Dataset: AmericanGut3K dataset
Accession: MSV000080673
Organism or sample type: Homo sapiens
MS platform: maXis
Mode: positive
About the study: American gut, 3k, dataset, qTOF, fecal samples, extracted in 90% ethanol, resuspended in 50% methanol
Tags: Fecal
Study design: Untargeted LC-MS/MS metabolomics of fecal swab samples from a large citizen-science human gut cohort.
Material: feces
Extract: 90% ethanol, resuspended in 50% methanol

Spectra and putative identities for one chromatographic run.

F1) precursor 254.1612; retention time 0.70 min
116.0691 5 C5H10NO2+
130.9670 4
137.0461 81 C7H7NO2+•
138.0458 4
155.0721 5
162.8779 4
167.0063 4
167.1161 13 C9H15N2O+ (C2H5N3O lost)
168.1193 6
169.1232 5
183.0247 4
193.0941 5
194.1263 16 C10H16N3O+ (CH4N2O lost)
195.1119 95 C10H15N2O2+ (CH5N3 lost)
196.1200 6
208.9791 4
230.0115 3
237.1365 5
238.1497 4
244.0213 4
245.0528 6
254.1610 100 precursor
-> Ion C11H20N5O2+, likely [M+H]+ of C11H19N5O2; structure open. Class: Carboxylic acids and derivatives. Estimated probability 0.94.
Candidates for C11H19N5O2 [M+H]+, with the chance of each: Verpacamide A, NC(N)=NCCCC1NC(=O)C2CCCN2C1=O 0.51; something else 0.49

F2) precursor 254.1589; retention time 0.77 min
81.0323 5 C5H5O+
125.0735 11
129.1063 4
135.0990 7
136.0695 6
137.0448 80 C5H5N4O+
138.0447 8
139.0517 6
148.8996 5
160.9238 5
167.1156 6
176.0994 6
183.0448 6
194.1251 8
195.1117 79 C10H15N2O2+ (CH5N3 lost)
196.1172 10
207.0573 9
208.0935 9 C9H12N4O2+•
209.1111 5
211.0348 7
220.1041 4
254.1596 100 precursor
-> Ion C11H20N5O2+, likely [M+H]+ of C11H19N5O2; structure open. Class: Carboxylic acids and derivatives. Estimated probability 0.91.
Candidates for C11H19N5O2 [M+H]+, with the chance of each: Verpacamide A, NC(N)=NCCCC1NC(=O)C2CCCN2C1=O 0.51; something else 0.49

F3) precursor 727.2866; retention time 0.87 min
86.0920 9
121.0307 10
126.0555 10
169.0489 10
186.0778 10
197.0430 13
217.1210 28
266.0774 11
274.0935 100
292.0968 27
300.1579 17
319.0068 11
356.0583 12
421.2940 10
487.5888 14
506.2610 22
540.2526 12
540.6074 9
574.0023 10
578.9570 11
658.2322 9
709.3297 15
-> No annotation.

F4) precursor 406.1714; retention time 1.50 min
84.0785 2
85.0269 3 C4H5O2+
91.0388 3 C3H7O3+
100.0746 10 C5H10NO+
124.0782 2
125.0748 2
127.0381 2 C6H7O3+
136.0764 3
155.0926 3
164.0683 9 C9H10NO2+
170.0757 2
180.0710 2
196.0969 11 C10H14NO3+
208.0957 35 C11H14NO3+
209.0932 4 C15H13O+
226.1083 23
227.1053 5 C15H15O2+
244.1174 17 C11H18NO5+
296.0846 3
374.9270 4
388.1640 7
406.1691 100 precursor
-> Composition C17H28NO10+; not identified further. Class: Organooxygen compounds. Estimated probability 1.00.

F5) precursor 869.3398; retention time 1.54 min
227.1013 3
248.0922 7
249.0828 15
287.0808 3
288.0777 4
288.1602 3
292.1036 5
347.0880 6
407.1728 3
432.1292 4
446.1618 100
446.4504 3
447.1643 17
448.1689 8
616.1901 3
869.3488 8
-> No annotation.

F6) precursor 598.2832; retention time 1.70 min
84.0460 5
126.0539 29 C6H8NO2+
132.1039 5
138.0511 15
144.0653 26 C6H10NO3+
168.0610 9 C3H10N3O5+
186.0739 41 C8H12NO4+
187.0802 5
187.1430 6 C9H19N2O2+
204.0865 87 C8H14NO5+
205.0886 11
233.1499 100 C13H19N3O+•
234.1478 11 C14H20NO2+
274.0939 4 C17H12N3O+
275.1566 4
366.1380 93 C14H24NO10+
367.1403 23
368.1390 7
435.4290 3
436.2284 94
437.2306 28
598.2831 13 precursor
-> Ion C24H44N3O14+, likely [M+H]+ of C24H43N3O14; structure open. Class: Organooxygen compounds. Estimated probability 0.98.
Candidates for C24H43N3O14 [M+H]+, with the chance of each: CCC(C)C(NC(=O)C(N)C(C)OC1OC(CO)C(O)C(OC2OC(CO)C(O)C(O)C2O)C1NC(C)=O)C(=O)O (in silico) 0.11; CC(=O)NC1C(OC(C)C(N)C(=O)NC(CC(C)C)C(=O)O)OC(CO)C(O)C1OC1OC(CO)C(O)C(O)C1O (in silico) 0.04; something else 0.85

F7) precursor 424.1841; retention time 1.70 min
97.0280 3
100.0752 6 C5H10NO+
164.0723 6
180.0990 5
196.0964 22 C10H14NO3+
208.0966 42 C11H14NO3+
209.0974 6
226.1051 25 C11H16NO4+
244.1162 32 C11H18NO5+
245.1182 4
388.1588 5 C17H26NO9+ (2 H2O lost)
406.1706 100 C17H28NO10+ (H2O lost)
407.1770 21 C17H29NO10+•
408.1761 4
-> Ion C17H30NO11+, likely [M+H]+ of C17H29NO11; structure open. Class: Organooxygen compounds. Estimated probability 0.95.

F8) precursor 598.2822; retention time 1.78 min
78.9346 5
126.0542 66 C6H8NO2+
127.0398 7
138.0505 20
144.0655 27 C6H10NO3+
163.0863 5 C9H11N2O+
168.0622 12
186.0770 70 C11H10N2O+•
187.0809 10
204.0867 82 C8H14NO5+
205.0905 6
233.1470 76 C10H21N2O4+
234.1527 27
274.1073 5
366.1383 100 C14H24NO10+
367.0527 5
367.1399 19
368.1489 11
436.2251 74 C18H34N3O9+
437.2320 14 C20H37O10+
438.2168 6
462.1653 5
-> Ion C24H44N3O14+, likely [M+H]+ of C24H43N3O14; structure open. Class: Organooxygen compounds. Estimated probability 0.97.
Candidates for C24H43N3O14 [M+H]+, with the chance of each: CCC(C)C(NC(=O)C(N)C(C)OC1OC(CO)C(O)C(OC2OC(CO)C(O)C(O)C2O)C1NC(C)=O)C(=O)O (in silico) 0.11; CC(=O)NC1C(OC(C)C(N)C(=O)NC(CC(C)C)C(=O)O)OC(CO)C(O)C1OC1OC(CO)C(O)C(O)C1O (in silico) 0.04; something else 0.85

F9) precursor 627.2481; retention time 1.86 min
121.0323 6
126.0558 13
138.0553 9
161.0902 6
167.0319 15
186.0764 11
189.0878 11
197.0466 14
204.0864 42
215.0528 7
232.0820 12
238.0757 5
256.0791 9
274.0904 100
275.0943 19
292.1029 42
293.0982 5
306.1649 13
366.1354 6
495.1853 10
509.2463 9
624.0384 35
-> No annotation.

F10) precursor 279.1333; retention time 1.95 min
116.0703 54 C5H10NO2+
117.0739 4
119.0482 7 C8H7O+
121.0611 4 C3H9N2O3+
130.0641 3
136.0748 100 C8H10NO+
137.0757 7
147.0408 5
148.0332 3
219.1252 5
231.0797 4
234.1128 6
262.1042 3 C14H16NO4+ (NH3 lost)
277.1750 3
279.1323 51 precursor
-> C14H18N2O4, [M+H]+: tyrosyl-proline or an isomer (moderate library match). NC(Cc1ccc(O)cc1)C(=O)N1CCCC1C(=O)O. Class: Carboxylic acids and derivatives.

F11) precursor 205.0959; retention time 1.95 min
118.0655 7 C8H8N+ (C3H5NO2 lost)
132.0814 8
143.0701 3
144.0806 8 C10H10N+ (CH3NO2 lost)
146.0583 27 C9H8NO+ (C2H5NO lost)
147.0605 3
159.0945 8
188.0699 100 C11H10NO2+ (NH3 lost)
189.0722 8
205.0956 12 precursor
-> [M+H]+, C11H12N2O2, NC(Cc1c[nH]c2ccccc12)C(=O)O, Tryptophan [level 2] Could also be O=C(O)CNCc1c[nH]c2ccccc12. Belongs to Organoheterocyclic compounds / Indoles and derivatives.

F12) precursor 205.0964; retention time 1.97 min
118.0644 9 C8H8N+ (C3H5NO2 lost)
132.0808 5 C9H10N+ (C2H3NO2 lost)
142.0641 4 C10H8N+ (CH5NO2 lost)
143.0719 4
144.0809 11 C10H10N+ (CH3NO2 lost)
146.0591 36 C9H8NO+ (C2H5NO lost)
159.0910 4 C10H11N2+ (CH2O2 lost)
170.0605 3
188.0697 100 C11H10NO2+ (NH3 lost)
189.0730 7
205.0978 14 precursor
-> Neutral formula C11H12N2O2 ([M+H]+); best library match Tryptophan, SMILES NC(Cc1c[nH]c2ccccc12)C(=O)O. The spectrum does not separate it from O=C(O)CNCc1c[nH]c2ccccc12. Class: Organoheterocyclic compounds > Indoles and derivatives.
